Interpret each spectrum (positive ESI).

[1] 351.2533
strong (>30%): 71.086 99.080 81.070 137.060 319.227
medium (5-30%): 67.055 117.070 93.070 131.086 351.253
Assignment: C21H35O4+; most likely C21H34O4 as [M+H]+. No structure assigned. Retention 4.7 min.

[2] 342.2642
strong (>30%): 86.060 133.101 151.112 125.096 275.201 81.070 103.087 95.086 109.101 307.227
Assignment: Composition C19H36NO4+; not identified further. Retention 4.9 min.

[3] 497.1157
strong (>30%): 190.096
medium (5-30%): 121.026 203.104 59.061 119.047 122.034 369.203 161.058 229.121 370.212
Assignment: No annotation. Retention 4.8 min.

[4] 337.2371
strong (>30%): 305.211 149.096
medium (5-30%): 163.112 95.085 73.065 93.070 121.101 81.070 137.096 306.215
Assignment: C20H33O4+; most likely C20H32O4 as [M+H]+. No structure assigned. Retention 5.0 min.

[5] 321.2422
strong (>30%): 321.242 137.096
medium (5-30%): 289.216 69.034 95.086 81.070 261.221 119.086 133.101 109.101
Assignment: Composition C20H33O3+; not identified further. Retention 5.0 min.

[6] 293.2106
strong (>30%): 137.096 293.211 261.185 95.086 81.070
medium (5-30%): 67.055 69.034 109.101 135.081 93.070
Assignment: Composition C18H29O3+; not identified further. Retention 5.0 min.

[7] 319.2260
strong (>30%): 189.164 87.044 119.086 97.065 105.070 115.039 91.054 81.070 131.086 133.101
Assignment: Composition C20H31O3+; not identified further. May be an in-source fragment. May be an in-source fragment of scan 1. Retention 4.8 min.

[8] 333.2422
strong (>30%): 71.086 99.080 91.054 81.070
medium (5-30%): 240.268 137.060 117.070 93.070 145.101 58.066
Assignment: Composition C21H33O3+; not identified further. Retention 4.7 min.

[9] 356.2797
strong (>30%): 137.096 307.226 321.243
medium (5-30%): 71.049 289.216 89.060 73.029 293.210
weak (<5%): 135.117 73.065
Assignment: C20H38NO4+; most likely C20H34O4 as [M+NH4]+. No structure assigned. Retention 4.8 min.

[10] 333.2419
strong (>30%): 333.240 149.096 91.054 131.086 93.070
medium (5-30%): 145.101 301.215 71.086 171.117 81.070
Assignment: Composition C21H33O3+; not identified further. Retention 5.0 min.

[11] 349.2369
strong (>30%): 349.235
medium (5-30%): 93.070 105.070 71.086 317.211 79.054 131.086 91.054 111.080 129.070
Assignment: C21H33O4+; most likely C21H32O4 as [M+H]+. No structure assigned. Retention 4.8 min.

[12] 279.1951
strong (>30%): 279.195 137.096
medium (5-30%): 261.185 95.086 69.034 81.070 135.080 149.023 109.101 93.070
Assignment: Composition C17H27O3+; not identified further. Retention 4.9 min.

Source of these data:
Source given for the study: environmental samples
Instrument: Q Exactive
Preparation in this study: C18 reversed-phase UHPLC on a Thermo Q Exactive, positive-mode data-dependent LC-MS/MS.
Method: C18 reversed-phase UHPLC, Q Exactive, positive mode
Project: EMP 500 Metabolomics
Tags: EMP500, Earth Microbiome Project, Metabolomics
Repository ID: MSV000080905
